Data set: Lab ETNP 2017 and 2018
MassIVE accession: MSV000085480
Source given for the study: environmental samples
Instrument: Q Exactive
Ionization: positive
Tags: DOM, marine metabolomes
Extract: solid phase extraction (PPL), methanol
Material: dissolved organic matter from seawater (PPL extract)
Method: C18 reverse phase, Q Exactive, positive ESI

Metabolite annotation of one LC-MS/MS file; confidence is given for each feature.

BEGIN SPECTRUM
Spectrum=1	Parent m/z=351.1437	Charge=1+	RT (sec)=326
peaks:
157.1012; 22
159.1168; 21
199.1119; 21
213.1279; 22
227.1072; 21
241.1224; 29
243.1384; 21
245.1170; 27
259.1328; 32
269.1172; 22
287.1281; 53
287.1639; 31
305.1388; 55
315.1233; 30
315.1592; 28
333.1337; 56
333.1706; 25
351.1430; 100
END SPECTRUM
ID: C18H23O7+; most likely C18H22O7 as [M+H]+. No structure assigned.
Assigned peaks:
  351.1430 C18H23O7+ (precursor)
  333.1337 C18H21O6+
  315.1233 C18H19O5+
  305.1388 C17H21O5+
  287.1281 C17H19O4+
  269.1172 C17H17O3+
  259.1328 C16H19O3+
  245.1170 C15H17O3+
  243.1384 C16H19O2+
  241.1224 C16H17O2+
  227.1072 C15H15O2+
  213.1279 C15H17O+
  199.1119 C14H15O+
  159.1168 C12H15+
  157.1012 C12H13+

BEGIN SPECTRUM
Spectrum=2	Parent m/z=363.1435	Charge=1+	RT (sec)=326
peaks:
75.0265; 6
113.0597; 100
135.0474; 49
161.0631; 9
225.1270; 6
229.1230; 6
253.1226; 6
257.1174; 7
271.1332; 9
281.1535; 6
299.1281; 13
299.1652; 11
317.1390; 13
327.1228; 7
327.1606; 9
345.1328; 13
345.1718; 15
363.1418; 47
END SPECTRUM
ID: The ion is C19H23O7+.
Assigned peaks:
  363.1418 C19H23O7+ (precursor)
  345.1328 C19H21O6+
  327.1228 C19H19O5+
  317.1390 C18H21O5+
  299.1281 C18H19O4+
  271.1332 C17H19O3+
  257.1174 C16H17O3+
  253.1226 C17H17O2+
  229.1230 C15H17O2+
  225.1270 C16H17O+
  113.0597 C6H9O2+

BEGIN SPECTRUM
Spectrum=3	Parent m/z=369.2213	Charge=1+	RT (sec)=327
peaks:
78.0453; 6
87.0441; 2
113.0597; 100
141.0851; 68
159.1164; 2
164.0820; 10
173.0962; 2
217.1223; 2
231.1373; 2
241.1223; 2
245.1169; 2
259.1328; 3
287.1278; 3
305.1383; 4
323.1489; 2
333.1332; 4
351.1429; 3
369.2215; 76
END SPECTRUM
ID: No annotation.

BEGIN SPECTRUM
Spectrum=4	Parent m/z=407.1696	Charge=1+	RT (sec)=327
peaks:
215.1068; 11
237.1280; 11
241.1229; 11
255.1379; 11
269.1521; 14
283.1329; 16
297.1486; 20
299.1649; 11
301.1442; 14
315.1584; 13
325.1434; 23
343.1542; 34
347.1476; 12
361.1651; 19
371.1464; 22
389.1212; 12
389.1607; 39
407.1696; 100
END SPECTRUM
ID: C21H27O8+; most likely C21H26O8 as [M+H]+. No structure assigned.
Assigned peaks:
  407.1696 C21H27O8+ (precursor)
  389.1607 C21H25O7+
  361.1651 C20H25O6+
  343.1542 C20H23O5+
  325.1434 C20H21O4+
  315.1584 C19H23O4+
  301.1442 C18H21O4+
  299.1649 C19H23O3+
  297.1486 C19H21O3+
  283.1329 C18H19O3+
  255.1379 C17H19O2+
  241.1229 C16H17O2+
  237.1280 C17H17O+
  215.1068 C14H15O2+

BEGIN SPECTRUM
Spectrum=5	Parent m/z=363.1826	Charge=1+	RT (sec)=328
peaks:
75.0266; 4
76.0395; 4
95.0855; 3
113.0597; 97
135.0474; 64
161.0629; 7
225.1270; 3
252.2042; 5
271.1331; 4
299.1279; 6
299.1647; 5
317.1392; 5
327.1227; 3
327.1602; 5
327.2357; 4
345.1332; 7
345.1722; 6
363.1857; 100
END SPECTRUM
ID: Unknown.

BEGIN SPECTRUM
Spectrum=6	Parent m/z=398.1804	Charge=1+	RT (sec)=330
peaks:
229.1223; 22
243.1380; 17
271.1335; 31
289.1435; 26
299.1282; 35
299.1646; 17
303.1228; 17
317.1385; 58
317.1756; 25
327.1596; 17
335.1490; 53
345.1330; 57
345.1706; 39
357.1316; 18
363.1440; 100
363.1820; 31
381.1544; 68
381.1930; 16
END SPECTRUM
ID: C19H28NO8+; most likely C19H24O8 as [M+NH4]+. No structure assigned.
Assigned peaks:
  381.1544 C19H25O8+
  363.1440 C19H23O7+
  345.1330 C19H21O6+
  335.1490 C18H23O6+
  317.1385 C18H21O5+
  303.1228 C17H19O5+
  299.1282 C18H19O4+
  289.1435 C17H21O4+
  271.1335 C17H19O3+
  243.1380 C16H19O2+
  229.1223 C15H17O2+

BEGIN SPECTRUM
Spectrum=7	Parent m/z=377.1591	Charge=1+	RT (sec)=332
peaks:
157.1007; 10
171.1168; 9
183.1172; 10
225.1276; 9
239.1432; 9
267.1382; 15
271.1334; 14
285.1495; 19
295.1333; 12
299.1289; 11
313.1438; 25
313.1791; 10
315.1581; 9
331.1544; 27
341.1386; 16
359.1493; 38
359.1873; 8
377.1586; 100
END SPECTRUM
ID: The ion is C20H25O7+.
Assigned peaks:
  377.1586 C20H25O7+ (precursor)
  359.1493 C20H23O6+
  341.1386 C20H21O5+
  331.1544 C19H23O5+
  315.1581 C19H23O4+
  313.1438 C19H21O4+
  299.1289 C18H19O4+
  295.1333 C19H19O3+
  285.1495 C18H21O3+
  271.1334 C17H19O3+
  267.1382 C18H19O2+
  239.1432 C17H19O+
  225.1276 C16H17O+
  183.1172 C14H15+
  171.1168 C13H15+
  157.1007 C12H13+

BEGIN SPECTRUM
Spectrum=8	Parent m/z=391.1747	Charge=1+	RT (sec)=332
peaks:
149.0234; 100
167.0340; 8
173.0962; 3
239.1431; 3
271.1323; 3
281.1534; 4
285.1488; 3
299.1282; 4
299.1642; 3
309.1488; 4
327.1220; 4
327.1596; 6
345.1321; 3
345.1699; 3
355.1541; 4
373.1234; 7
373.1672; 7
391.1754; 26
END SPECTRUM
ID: The ion is C21H27O7+.
Assigned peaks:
  391.1754 C21H27O7+ (precursor)
  355.1541 C21H23O5+
  327.1596 C20H23O4+
  327.1220 C19H19O5+
  281.1534 C19H21O2+
  167.0340 C8H7O4+
  149.0234 C8H5O3+

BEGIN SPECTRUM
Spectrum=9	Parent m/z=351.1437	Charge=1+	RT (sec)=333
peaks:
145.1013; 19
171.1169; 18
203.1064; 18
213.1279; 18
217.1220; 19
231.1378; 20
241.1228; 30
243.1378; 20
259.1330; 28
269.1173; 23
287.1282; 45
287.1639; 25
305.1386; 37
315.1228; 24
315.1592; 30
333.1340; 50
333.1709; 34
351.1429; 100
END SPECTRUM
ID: C18H23O7+; most likely C18H22O7 as [M+H]+. No structure assigned.
Assigned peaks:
  351.1429 C18H23O7+ (precursor)
  333.1340 C18H21O6+
  315.1228 C18H19O5+
  305.1386 C17H21O5+
  287.1282 C17H19O4+
  269.1173 C17H17O3+
  259.1330 C16H19O3+
  243.1378 C16H19O2+
  241.1228 C16H17O2+
  231.1378 C15H19O2+
  217.1220 C14H17O2+
  213.1279 C15H17O+
  203.1064 C13H15O2+
  171.1169 C13H15+
  145.1013 C11H13+

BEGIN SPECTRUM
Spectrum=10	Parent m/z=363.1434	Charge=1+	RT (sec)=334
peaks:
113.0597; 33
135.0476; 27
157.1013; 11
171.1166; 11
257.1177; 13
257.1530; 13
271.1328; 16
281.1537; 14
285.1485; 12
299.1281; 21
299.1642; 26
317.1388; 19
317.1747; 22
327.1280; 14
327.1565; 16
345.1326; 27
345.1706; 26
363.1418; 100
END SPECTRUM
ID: The ion is C19H23O7+.
Assigned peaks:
  363.1418 C19H23O7+ (precursor)
  345.1326 C19H21O6+
  317.1388 C18H21O5+
  299.1281 C18H19O4+
  285.1485 C18H21O3+
  271.1328 C17H19O3+
  257.1530 C17H21O2+
  257.1177 C16H17O3+
  171.1166 C13H15+
  157.1013 C12H13+
  113.0597 C6H9O2+

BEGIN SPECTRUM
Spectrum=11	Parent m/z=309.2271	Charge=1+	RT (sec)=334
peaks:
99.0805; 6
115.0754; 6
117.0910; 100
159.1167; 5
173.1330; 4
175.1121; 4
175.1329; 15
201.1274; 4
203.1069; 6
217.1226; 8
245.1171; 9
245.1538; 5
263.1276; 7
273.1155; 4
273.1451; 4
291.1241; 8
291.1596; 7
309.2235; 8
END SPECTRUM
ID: C15H33O6+; most likely C15H32O6 as [M+H]+. No structure assigned.
Assigned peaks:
  175.1329 C9H19O3+
  159.1167 C12H15+
  117.0910 C6H13O2+
  115.0754 C6H11O2+
  99.0805 C6H11O+

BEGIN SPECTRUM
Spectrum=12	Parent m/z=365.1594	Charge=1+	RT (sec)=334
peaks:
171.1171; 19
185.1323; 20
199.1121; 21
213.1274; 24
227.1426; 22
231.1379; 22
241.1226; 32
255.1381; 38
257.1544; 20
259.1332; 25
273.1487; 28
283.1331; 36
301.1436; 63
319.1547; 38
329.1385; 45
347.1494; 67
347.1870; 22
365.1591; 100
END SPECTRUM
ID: C19H25O7+; most likely C19H24O7 as [M+H]+. No structure assigned.
Assigned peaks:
  365.1591 C19H25O7+ (precursor)
  347.1494 C19H23O6+
  329.1385 C19H21O5+
  319.1547 C18H23O5+
  301.1436 C18H21O4+
  283.1331 C18H19O3+
  273.1487 C17H21O3+
  259.1332 C16H19O3+
  257.1544 C17H21O2+
  255.1381 C17H19O2+
  241.1226 C16H17O2+
  231.1379 C15H19O2+
  227.1426 C16H19O+
  213.1274 C15H17O+
  199.1121 C14H15O+
  185.1323 C14H17+
  171.1171 C13H15+
